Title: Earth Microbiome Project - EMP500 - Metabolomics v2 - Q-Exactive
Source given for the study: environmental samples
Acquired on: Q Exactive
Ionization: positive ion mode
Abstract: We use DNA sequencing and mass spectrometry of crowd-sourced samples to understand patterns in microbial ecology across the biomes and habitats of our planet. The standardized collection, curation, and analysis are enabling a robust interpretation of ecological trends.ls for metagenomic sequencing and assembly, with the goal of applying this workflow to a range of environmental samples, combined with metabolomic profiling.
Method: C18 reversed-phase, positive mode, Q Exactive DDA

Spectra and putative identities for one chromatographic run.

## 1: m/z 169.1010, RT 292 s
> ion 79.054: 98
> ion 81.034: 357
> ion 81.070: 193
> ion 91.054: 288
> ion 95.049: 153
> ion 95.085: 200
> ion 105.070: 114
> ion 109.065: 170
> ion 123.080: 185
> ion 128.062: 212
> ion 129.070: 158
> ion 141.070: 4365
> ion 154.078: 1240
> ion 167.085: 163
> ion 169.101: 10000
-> Ion formula C13H13+; adduct and structure open. (p = 0.99).
Fragment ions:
  81.070 C6H9+
  91.054 C7H7+
  141.070 C11H9+
  154.078 C12H10+•
  169.101 C13H13+ (precursor)

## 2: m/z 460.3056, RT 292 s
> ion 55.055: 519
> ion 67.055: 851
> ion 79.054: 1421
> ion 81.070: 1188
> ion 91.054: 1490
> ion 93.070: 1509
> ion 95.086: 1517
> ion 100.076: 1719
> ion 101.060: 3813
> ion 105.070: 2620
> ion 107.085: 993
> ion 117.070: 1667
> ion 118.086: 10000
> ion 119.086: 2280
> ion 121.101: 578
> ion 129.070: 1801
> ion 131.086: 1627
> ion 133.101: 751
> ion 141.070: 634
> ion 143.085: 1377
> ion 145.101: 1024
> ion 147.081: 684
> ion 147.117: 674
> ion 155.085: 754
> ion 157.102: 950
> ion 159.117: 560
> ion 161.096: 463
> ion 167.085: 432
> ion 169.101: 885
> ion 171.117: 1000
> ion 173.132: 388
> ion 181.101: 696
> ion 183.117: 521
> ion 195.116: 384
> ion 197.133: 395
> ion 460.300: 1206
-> Ion formula C27H42NO5+; adduct and structure open. (p = 0.91).
Fragment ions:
  55.055 C4H7+
  67.055 C5H7+
  79.054 C6H7+
  81.070 C6H9+
  91.054 C7H7+
  93.070 C7H9+
  95.086 C7H11+
  100.076 C5H10NO+
  101.060 C5H9O2+
  105.070 C8H9+
  107.085 C8H11+
  117.070 C9H9+
  118.086 C5H12NO2+
  119.086 C9H11+
  121.101 C9H13+
  129.070 C10H9+
  131.086 C10H11+
  133.101 C10H13+
  141.070 C11H9+
  143.085 C11H11+
  145.101 C11H13+
  147.081 C10H11O+
  147.117 C11H15+
  155.085 C12H11+
  157.102 C12H13+
  159.117 C12H15+
  161.096 C11H13O+
  167.085 C13H11+
  169.101 C13H13+
  171.117 C13H15+
  181.101 C14H13+
  183.117 C14H15+
  460.300 C27H42NO5+ (precursor)

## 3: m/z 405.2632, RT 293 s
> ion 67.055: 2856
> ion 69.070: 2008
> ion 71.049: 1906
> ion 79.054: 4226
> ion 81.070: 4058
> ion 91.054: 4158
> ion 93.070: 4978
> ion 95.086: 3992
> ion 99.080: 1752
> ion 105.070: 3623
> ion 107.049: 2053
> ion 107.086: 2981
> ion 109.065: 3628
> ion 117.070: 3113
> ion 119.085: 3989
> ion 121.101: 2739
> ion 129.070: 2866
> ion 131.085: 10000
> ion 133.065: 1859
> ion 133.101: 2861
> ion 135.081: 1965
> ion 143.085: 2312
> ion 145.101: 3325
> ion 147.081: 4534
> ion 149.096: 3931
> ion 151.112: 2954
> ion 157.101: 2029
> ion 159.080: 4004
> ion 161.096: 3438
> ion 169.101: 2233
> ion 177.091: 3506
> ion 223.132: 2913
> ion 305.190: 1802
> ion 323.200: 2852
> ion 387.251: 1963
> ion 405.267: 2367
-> Level 3: related to the [M+H]+ ion of 7-hydroxy-1,4a-dimethyl-9-oxo-7-propan-2-yl-2,3,4,4b,5,6,10,10a-octahydrophenanthrene-1-carboxylic acid, CC(C)C1(O)C=C2C(=O)CC3C(C)(C(=O)O)CCCC3(C)C2CC1, with +C4H6O (+70.0419 Da). (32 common, 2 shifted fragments) That gives C24H36O5 ([M+H]+). The scaffold is a hypothesis.
Fragment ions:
  67.055 C5H7+
  69.070 C5H9+
  79.054 C6H7+
  81.070 C6H9+
  91.054 C7H7+
  93.070 C7H9+
  95.086 C7H11+
  105.070 C8H9+
  107.049 C7H7O+
  107.086 C8H11+
  109.065 C7H9O+
  117.070 C9H9+
  119.085 C9H11+
  121.101 C9H13+
  129.070 C10H9+
  131.085 C10H11+
  133.101 C10H13+
  135.081 C9H11O+
  143.085 C11H11+
  145.101 C11H13+
  147.081 C10H11O+
  149.096 C10H13O+
  151.112 C10H15O+
  157.101 C12H13+
  159.080 C11H11O+
  161.096 C11H13O+
  169.101 C13H13+
  177.091 C11H13O2+
  223.132 C13H19O3+
  405.267 C24H37O5+ (precursor)

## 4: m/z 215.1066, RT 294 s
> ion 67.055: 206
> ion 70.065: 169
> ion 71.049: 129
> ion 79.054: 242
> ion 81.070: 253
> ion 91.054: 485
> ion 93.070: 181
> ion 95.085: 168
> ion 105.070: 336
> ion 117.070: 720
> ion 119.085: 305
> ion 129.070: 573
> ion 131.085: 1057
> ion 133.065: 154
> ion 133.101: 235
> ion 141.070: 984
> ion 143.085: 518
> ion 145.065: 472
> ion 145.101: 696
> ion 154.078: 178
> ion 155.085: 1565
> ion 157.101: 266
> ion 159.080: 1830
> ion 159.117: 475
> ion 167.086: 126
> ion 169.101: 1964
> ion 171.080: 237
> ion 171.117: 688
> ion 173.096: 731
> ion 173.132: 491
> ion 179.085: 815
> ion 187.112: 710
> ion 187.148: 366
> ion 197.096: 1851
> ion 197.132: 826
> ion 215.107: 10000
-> Ion formula C14H15O2+; adduct and structure open. (p = 1.00).
Fragment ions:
  67.055 C5H7+
  71.049 C4H7O+
  79.054 C6H7+
  81.070 C6H9+
  91.054 C7H7+
  93.070 C7H9+
  95.085 C7H11+
  105.070 C8H9+
  117.070 C9H9+
  119.085 C9H11+
  129.070 C10H9+
  131.085 C10H11+
  133.065 C9H9O+
  133.101 C10H13+
  141.070 C11H9+
  143.085 C11H11+
  145.065 C10H9O+
  145.101 C11H13+
  155.085 C12H11+
  157.101 C12H13+
  159.080 C11H11O+
  159.117 C12H15+
  167.086 C13H11+
  169.101 C13H13+
  171.080 C12H11O+
  171.117 C13H15+
  173.096 C12H13O+
  179.085 C14H11+
  187.112 C13H15O+
  197.096 C14H13O+
  215.107 C14H15O2+ (precursor)

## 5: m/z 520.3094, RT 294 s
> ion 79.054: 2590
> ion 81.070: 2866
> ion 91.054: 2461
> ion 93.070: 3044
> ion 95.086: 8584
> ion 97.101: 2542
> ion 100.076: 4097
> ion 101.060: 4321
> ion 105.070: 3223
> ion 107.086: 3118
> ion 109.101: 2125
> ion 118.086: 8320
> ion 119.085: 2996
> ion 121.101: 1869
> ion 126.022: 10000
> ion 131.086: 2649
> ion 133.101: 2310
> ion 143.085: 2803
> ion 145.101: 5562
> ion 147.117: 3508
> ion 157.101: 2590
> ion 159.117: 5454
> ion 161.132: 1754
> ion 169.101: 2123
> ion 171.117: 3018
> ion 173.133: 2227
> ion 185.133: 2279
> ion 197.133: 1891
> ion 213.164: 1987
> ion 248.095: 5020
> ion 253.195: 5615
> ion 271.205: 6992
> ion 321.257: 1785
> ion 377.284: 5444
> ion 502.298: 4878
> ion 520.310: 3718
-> Ion formula probably C29H46NO5S+. This ion alone may not settle the call. (p = 0.61).
Fragment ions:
  79.054 C6H7+
  81.070 C6H9+
  91.054 C7H7+
  93.070 C7H9+
  95.086 C7H11+
  97.101 C7H13+
  100.076 C5H10NO+
  101.060 C5H9O2+
  105.070 C8H9+
  107.086 C8H11+
  109.101 C8H13+
  118.086 C5H12NO2+
  119.085 C9H11+
  121.101 C9H13+
  126.022 C2H8NO3S+
  131.086 C10H11+
  133.101 C10H13+
  143.085 C11H11+
  145.101 C11H13+
  147.117 C11H15+
  157.101 C12H13+
  159.117 C12H15+
  161.132 C12H17+
  169.101 C13H13+
  171.117 C13H15+
  173.133 C13H17+
  185.133 C14H17+
  197.133 C15H17+
  213.164 C16H21+
  248.095 C10H18NO4S+
  253.195 C19H25+
  271.205 C19H27O+
  321.257 C24H33+
  377.284 C27H37O+
  502.298 C29H44NO4S+
  520.310 C29H46NO5S+ (precursor)

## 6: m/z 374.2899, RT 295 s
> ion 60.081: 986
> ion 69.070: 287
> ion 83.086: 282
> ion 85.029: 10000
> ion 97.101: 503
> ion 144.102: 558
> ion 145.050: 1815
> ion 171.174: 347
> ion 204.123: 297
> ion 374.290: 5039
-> acylcarnitine; CAR 13:0;O; C20H39NO5; [M+H]+. Only the carbons, unsaturation and extra oxygens of the chain are known.
Fragment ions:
  60.081 C3H10N+
  85.029 C4H5O2+
  97.101 C7H13+
  144.102 C7H14NO2+
  145.050 C6H9O4+
  374.290 C20H40NO5+ (precursor)

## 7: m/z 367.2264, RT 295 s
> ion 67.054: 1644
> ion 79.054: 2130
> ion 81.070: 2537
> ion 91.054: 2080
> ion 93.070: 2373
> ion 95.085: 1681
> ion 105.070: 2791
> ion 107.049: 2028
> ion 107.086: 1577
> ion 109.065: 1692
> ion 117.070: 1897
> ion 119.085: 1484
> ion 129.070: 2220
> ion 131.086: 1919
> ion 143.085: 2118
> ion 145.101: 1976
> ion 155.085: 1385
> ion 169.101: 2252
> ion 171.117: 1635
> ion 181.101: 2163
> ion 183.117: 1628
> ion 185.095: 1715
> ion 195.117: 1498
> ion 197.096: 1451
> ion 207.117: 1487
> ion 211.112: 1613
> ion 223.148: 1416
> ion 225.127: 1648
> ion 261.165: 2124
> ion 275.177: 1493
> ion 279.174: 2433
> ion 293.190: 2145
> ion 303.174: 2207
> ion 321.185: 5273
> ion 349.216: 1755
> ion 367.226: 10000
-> Ion formula C24H31O3+; adduct and structure open. (p = 0.99).
Fragment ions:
  67.054 C5H7+
  79.054 C6H7+
  81.070 C6H9+
  91.054 C7H7+
  93.070 C7H9+
  95.085 C7H11+
  105.070 C8H9+
  107.049 C7H7O+
  107.086 C8H11+
  109.065 C7H9O+
  117.070 C9H9+
  119.085 C9H11+
  129.070 C10H9+
  131.086 C10H11+
  143.085 C11H11+
  145.101 C11H13+
  155.085 C12H11+
  169.101 C13H13+
  171.117 C13H15+
  181.101 C14H13+
  183.117 C14H15+
  185.095 C13H13O+
  195.117 C15H15+
  197.096 C14H13O+
  207.117 C16H15+
  211.112 C15H15O+
  223.148 C17H19+
  225.127 C16H17O+
  261.165 C20H21+
  279.174 C20H23O+
  293.190 C21H25O+
  303.174 C22H23O+
  321.185 C22H25O2+
  349.216 C24H29O2+
  367.226 C24H31O3+ (precursor)

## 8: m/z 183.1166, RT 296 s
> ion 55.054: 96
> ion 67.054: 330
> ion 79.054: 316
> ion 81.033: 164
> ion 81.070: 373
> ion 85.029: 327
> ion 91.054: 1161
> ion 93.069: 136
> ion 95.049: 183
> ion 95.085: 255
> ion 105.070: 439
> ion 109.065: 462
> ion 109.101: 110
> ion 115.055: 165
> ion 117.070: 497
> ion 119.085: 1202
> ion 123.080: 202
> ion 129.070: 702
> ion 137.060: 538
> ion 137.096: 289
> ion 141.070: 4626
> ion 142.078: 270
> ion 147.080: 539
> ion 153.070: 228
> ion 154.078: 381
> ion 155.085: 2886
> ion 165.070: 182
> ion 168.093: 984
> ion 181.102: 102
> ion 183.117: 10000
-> Ion formula C14H15+; adduct and structure open. (p = 1.00).
Fragment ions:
  67.054 C5H7+
  79.054 C6H7+
  81.070 C6H9+
  91.054 C7H7+
  95.085 C7H11+
  105.070 C8H9+
  117.070 C9H9+
  119.085 C9H11+
  129.070 C10H9+
  141.070 C11H9+
  153.070 C12H9+
  155.085 C12H11+
  168.093 C13H12+•
  183.117 C14H15+ (precursor)

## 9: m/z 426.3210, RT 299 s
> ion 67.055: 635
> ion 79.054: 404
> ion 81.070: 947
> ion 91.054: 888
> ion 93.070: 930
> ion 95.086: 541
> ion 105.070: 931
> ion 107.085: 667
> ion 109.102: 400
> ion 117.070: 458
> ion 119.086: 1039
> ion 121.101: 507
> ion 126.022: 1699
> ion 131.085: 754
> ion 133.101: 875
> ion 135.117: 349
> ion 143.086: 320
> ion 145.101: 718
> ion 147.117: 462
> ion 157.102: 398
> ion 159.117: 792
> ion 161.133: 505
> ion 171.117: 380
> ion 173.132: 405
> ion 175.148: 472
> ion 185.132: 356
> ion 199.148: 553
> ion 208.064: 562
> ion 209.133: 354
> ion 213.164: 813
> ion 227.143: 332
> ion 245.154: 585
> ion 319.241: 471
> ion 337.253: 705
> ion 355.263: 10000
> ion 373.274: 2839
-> [M+NH4]+ of cholic acid (C24H40O5); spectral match. CC(CCC(=O)O)C1CCC2C3C(O)CC4CC(O)CCC4(C)C3CC(O)C12C.
Fragment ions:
  67.055 C5H7+
  79.054 C6H7+
  81.070 C6H9+
  91.054 C7H7+
  93.070 C7H9+
  95.086 C7H11+
  105.070 C8H9+
  107.085 C8H11+
  109.102 C8H13+
  119.086 C9H11+
  121.101 C9H13+
  131.085 C10H11+
  133.101 C10H13+
  143.086 C11H11+
  145.101 C11H13+
  147.117 C11H15+
  157.102 C12H13+
  159.117 C12H15+
  161.133 C12H17+
  171.117 C13H15+
  173.132 C13H17+
  185.132 C14H17+
  199.148 C15H19+
  209.133 C16H17+
  213.164 C16H21+
  227.143 C16H19O+
  337.253 C24H33O+
  355.263 C24H35O2+
  373.274 C24H37O3+

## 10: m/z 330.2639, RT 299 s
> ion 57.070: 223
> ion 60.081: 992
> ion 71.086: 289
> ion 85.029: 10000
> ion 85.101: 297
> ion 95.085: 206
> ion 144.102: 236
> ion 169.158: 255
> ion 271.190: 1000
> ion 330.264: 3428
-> [M+H]+ of CAR 11:0, C18H35NO4 (rule-based lipid annotation).
Fragment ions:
  60.081 C3H10N+
  85.029 C4H5O2+
  271.190 C15H27O4+
  330.264 C18H36NO4+ (precursor)

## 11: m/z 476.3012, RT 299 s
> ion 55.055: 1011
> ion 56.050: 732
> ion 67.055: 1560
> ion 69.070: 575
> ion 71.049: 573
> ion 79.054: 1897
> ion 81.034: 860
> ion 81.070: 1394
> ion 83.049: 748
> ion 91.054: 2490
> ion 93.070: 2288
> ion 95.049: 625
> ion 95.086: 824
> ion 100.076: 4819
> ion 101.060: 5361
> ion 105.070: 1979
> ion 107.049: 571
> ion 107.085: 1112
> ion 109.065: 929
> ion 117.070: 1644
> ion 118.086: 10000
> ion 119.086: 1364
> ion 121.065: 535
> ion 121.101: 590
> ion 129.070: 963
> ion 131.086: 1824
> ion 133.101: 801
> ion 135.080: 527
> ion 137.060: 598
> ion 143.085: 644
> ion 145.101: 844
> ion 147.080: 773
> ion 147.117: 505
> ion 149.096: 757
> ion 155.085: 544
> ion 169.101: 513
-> Ion formula C27H42NO6+; adduct and structure open. (p = 0.93).
Fragment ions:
  55.055 C4H7+
  56.050 C3H6N+
  67.055 C5H7+
  69.070 C5H9+
  71.049 C4H7O+
  79.054 C6H7+
  81.034 C5H5O+
  81.070 C6H9+
  83.049 C5H7O+
  91.054 C7H7+
  93.070 C7H9+
  95.049 C6H7O+
  95.086 C7H11+
  100.076 C5H10NO+
  101.060 C5H9O2+
  105.070 C8H9+
  107.049 C7H7O+
  107.085 C8H11+
  109.065 C7H9O+
  117.070 C9H9+
  118.086 C5H12NO2+
  119.086 C9H11+
  121.065 C8H9O+
  121.101 C9H13+
  129.070 C10H9+
  131.086 C10H11+
  133.101 C10H13+
  135.080 C9H11O+
  137.060 C8H9O2+
  143.085 C11H11+
  145.101 C11H13+
  147.080 C10H11O+
  147.117 C11H15+
  149.096 C10H13O+
  155.085 C12H11+
  169.101 C13H13+

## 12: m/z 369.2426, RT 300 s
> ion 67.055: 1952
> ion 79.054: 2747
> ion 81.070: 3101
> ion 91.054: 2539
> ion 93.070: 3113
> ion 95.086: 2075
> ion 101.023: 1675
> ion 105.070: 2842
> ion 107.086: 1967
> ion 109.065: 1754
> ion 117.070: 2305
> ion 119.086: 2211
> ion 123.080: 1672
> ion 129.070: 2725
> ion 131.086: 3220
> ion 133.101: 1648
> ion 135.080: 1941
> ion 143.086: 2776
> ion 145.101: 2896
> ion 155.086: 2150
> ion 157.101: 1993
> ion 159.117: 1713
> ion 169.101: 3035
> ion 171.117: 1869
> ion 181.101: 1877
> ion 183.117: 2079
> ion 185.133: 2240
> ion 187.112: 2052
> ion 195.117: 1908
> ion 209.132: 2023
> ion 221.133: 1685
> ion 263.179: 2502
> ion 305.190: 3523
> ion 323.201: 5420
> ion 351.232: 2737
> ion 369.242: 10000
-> Ion formula C24H33O3+; adduct and structure open. (p = 1.00).
Fragment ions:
  67.055 C5H7+
  79.054 C6H7+
  81.070 C6H9+
  91.054 C7H7+
  93.070 C7H9+
  95.086 C7H11+
  101.023 C4H5O3+
  105.070 C8H9+
  107.086 C8H11+
  109.065 C7H9O+
  117.070 C9H9+
  119.086 C9H11+
  123.080 C8H11O+
  129.070 C10H9+
  131.086 C10H11+
  133.101 C10H13+
  135.080 C9H11O+
  143.086 C11H11+
  145.101 C11H13+
  155.086 C12H11+
  157.101 C12H13+
  159.117 C12H15+
  169.101 C13H13+
  171.117 C13H15+
  181.101 C14H13+
  183.117 C14H15+
  185.133 C14H17+
  187.112 C13H15O+
  195.117 C15H15+
  209.132 C16H17+
  221.133 C17H17+
  263.179 C20H23+
  305.190 C22H25O+
  323.201 C22H27O2+
  351.232 C24H31O2+
  369.242 C24H33O3+ (precursor)

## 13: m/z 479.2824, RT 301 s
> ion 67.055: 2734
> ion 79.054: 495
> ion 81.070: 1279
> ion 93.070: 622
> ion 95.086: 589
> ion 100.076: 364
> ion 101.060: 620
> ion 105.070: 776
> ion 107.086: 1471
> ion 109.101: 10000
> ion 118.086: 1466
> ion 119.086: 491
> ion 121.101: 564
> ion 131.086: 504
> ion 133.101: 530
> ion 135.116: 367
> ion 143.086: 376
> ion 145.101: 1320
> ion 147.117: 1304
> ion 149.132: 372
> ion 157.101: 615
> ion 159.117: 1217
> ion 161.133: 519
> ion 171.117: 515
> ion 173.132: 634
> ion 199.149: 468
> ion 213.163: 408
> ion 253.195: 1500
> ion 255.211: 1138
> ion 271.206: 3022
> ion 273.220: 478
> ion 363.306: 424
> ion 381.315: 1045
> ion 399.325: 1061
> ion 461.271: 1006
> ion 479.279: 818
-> Ion formula probably C27H43O5S+. (p = 0.69).
Fragment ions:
  67.055 C5H7+
  79.054 C6H7+
  81.070 C6H9+
  93.070 C7H9+
  95.086 C7H11+
  101.060 C5H9O2+
  105.070 C8H9+
  107.086 C8H11+
  109.101 C8H13+
  119.086 C9H11+
  121.101 C9H13+
  131.086 C10H11+
  133.101 C10H13+
  145.101 C11H13+
  147.117 C11H15+
  157.101 C12H13+
  159.117 C12H15+
  161.133 C12H17+
  171.117 C13H15+
  173.132 C13H17+
  199.149 C15H19+
  213.163 C16H21+
  253.195 C19H25+
  255.211 C19H27+
  271.206 C19H27O+
  273.220 C19H29O+
  381.315 C27H41O+
  399.325 C27H43O2+
  461.271 C27H41O4S+
  479.279 C27H43O5S+ (precursor)

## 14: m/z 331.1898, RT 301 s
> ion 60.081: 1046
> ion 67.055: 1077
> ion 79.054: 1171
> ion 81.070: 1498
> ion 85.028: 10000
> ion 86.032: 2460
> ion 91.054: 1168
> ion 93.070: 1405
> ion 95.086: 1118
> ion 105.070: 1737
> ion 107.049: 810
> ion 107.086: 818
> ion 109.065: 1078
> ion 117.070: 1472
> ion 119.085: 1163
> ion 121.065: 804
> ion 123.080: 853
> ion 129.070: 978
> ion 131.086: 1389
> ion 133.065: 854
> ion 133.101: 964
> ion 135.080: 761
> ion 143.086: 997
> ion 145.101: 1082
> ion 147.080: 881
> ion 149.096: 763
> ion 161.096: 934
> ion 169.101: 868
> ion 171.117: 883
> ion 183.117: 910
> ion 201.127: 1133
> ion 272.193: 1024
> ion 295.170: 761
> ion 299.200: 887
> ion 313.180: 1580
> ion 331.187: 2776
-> Ion formula C20H27O4+; adduct and structure open. (p = 0.99).
Fragment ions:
  67.055 C5H7+
  79.054 C6H7+
  81.070 C6H9+
  85.028 C4H5O2+
  91.054 C7H7+
  93.070 C7H9+
  95.086 C7H11+
  105.070 C8H9+
  107.049 C7H7O+
  107.086 C8H11+
  109.065 C7H9O+
  117.070 C9H9+
  119.085 C9H11+
  121.065 C8H9O+
  123.080 C8H11O+
  129.070 C10H9+
  131.086 C10H11+
  133.065 C9H9O+
  133.101 C10H13+
  135.080 C9H11O+
  143.086 C11H11+
  145.101 C11H13+
  147.080 C10H11O+
  149.096 C10H13O+
  161.096 C11H13O+
  169.101 C13H13+
  171.117 C13H15+
  183.117 C14H15+
  201.127 C14H17O+
  295.170 C20H23O2+
  313.180 C20H25O3+
  331.187 C20H27O4+ (precursor)

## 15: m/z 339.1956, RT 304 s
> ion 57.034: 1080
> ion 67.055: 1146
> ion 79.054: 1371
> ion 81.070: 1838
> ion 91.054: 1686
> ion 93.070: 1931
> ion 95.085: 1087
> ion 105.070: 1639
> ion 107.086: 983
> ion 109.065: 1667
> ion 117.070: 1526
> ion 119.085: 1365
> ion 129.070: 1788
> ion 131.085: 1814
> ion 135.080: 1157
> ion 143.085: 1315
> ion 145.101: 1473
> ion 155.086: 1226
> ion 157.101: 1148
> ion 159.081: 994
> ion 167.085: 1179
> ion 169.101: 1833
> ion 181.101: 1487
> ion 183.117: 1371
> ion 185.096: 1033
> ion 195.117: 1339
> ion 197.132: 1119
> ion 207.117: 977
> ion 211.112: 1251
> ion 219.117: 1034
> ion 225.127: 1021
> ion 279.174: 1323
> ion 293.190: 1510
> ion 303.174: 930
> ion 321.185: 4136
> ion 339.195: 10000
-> Ion formula C22H27O3+; adduct and structure open. (p = 1.00).
Fragment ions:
  57.034 C3H5O+
  67.055 C5H7+
  79.054 C6H7+
  81.070 C6H9+
  91.054 C7H7+
  93.070 C7H9+
  95.085 C7H11+
  105.070 C8H9+
  107.086 C8H11+
  109.065 C7H9O+
  117.070 C9H9+
  119.085 C9H11+
  129.070 C10H9+
  131.085 C10H11+
  135.080 C9H11O+
  143.085 C11H11+
  145.101 C11H13+
  155.086 C12H11+
  157.101 C12H13+
  159.081 C11H11O+
  167.085 C13H11+
  169.101 C13H13+
  181.101 C14H13+
  183.117 C14H15+
  185.096 C13H13O+
  195.117 C15H15+
  197.132 C15H17+
  207.117 C16H15+
  211.112 C15H15O+
  219.117 C17H15+
  225.127 C16H17O+
  279.174 C20H23O+
  293.190 C21H25O+
  303.174 C22H23O+
  321.185 C22H25O2+
  339.195 C22H27O3+ (precursor)

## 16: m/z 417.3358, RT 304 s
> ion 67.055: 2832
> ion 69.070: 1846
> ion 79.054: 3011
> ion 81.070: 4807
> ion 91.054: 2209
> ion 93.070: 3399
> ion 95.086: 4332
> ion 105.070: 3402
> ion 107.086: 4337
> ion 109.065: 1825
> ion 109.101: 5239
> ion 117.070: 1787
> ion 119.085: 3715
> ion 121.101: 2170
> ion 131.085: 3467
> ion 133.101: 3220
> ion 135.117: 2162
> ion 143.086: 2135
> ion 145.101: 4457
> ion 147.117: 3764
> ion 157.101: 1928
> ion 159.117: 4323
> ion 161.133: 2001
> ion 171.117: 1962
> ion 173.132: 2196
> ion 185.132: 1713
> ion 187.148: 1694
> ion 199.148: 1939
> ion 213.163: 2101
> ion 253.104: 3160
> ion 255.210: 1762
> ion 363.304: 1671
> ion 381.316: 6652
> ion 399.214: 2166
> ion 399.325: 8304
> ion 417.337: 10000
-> Level 3: related to the [M+H]+ ion of 9-acetyl-17-hydroxy-10,14-dimethyl-20-oxahexacyclo[11.9.0.0<2,10>.0<4,9>.0<14, 19>.0<19,21>]docosane, CC(=O)C12CCCCC1CC1C3CC4OC45CC(O)CCC5(C)C3CCC12C, with +C2H6 (+30.0470 Da). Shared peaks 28, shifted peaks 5. Likely C27H44O3, observed as [M+H]+. The formula is firmer than the structure.
Fragment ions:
  67.055 C5H7+
  79.054 C6H7+
  81.070 C6H9+
  91.054 C7H7+
  93.070 C7H9+
  95.086 C7H11+
  105.070 C8H9+
  107.086 C8H11+
  109.101 C8H13+
  117.070 C9H9+
  119.085 C9H11+
  121.101 C9H13+
  131.085 C10H11+
  133.101 C10H13+
  135.117 C10H15+
  143.086 C11H11+
  145.101 C11H13+
  147.117 C11H15+
  157.101 C12H13+
  159.117 C12H15+
  161.133 C12H17+
  171.117 C13H15+
  173.132 C13H17+
  185.132 C14H17+
  187.148 C14H19+
  199.148 C15H19+
  213.163 C16H21+
  255.210 C19H27+
  363.304 C27H39+
  381.316 C27H41O+
  399.325 C27H43O2+
  417.337 C27H45O3+ (precursor)

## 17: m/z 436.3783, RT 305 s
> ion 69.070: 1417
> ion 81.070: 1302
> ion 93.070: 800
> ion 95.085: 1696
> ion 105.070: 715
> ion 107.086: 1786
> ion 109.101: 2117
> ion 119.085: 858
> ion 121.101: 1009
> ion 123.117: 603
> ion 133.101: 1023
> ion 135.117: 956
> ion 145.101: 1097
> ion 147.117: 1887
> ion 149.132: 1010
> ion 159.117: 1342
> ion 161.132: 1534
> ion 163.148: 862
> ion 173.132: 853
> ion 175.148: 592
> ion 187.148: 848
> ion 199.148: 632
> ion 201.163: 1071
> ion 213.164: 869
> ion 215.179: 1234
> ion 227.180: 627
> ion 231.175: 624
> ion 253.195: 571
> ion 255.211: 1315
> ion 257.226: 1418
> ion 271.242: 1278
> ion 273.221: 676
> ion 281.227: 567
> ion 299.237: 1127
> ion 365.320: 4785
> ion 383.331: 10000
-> Ion formula C27H50NO3+; adduct and structure open. Likely class: Steroids and steroid derivatives. (p = 1.00).
Chance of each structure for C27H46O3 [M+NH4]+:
  CC(C)=CCCC(C)C1CCC2C3C(O)CC4CC(O)CCC4(C)C3CC(O)C12C (16%)
  none of these (84%)
Fragment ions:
  69.070 C5H9+
  81.070 C6H9+
  93.070 C7H9+
  95.085 C7H11+
  105.070 C8H9+
  107.086 C8H11+
  109.101 C8H13+
  119.085 C9H11+
  121.101 C9H13+
  123.117 C9H15+
  133.101 C10H13+
  135.117 C10H15+
  145.101 C11H13+
  147.117 C11H15+
  149.132 C11H17+
  159.117 C12H15+
  161.132 C12H17+
  163.148 C12H19+
  173.132 C13H17+
  175.148 C13H19+
  187.148 C14H19+
  199.148 C15H19+
  201.163 C15H21+
  213.164 C16H21+
  215.179 C16H23+
  227.180 C17H23+
  231.175 C16H23O+
  365.320 C27H41+
  383.331 C27H43O+

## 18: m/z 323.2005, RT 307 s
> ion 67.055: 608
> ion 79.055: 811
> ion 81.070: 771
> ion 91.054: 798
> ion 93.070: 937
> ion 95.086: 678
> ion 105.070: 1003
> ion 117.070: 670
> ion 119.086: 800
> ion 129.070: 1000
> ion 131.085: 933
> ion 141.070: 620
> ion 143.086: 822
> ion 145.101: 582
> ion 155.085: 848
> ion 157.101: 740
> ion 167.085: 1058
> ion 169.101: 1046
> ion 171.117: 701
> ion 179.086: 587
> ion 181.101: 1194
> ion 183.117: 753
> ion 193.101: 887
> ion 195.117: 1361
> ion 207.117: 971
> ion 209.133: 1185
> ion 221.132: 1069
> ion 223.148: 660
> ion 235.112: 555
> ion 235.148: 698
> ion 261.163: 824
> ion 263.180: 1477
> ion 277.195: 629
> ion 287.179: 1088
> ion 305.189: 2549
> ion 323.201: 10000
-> Ion formula C22H27O2+; adduct and structure open. (p = 1.00).
Fragment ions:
  67.055 C5H7+
  79.055 C6H7+
  81.070 C6H9+
  91.054 C7H7+
  93.070 C7H9+
  95.086 C7H11+
  105.070 C8H9+
  117.070 C9H9+
  119.086 C9H11+
  129.070 C10H9+
  131.085 C10H11+
  141.070 C11H9+
  143.086 C11H11+
  145.101 C11H13+
  155.085 C12H11+
  157.101 C12H13+
  167.085 C13H11+
  169.101 C13H13+
  171.117 C13H15+
  179.086 C14H11+
  181.101 C14H13+
  183.117 C14H15+
  193.101 C15H13+
  195.117 C15H15+
  207.117 C16H15+
  209.133 C16H17+
  221.132 C17H17+
  223.148 C17H19+
  235.112 C17H15O+
  235.148 C18H19+
  261.163 C20H21+
  263.180 C20H23+
  277.195 C21H25+
  287.179 C22H23+
  305.189 C22H25O+
  323.201 C22H27O2+ (precursor)
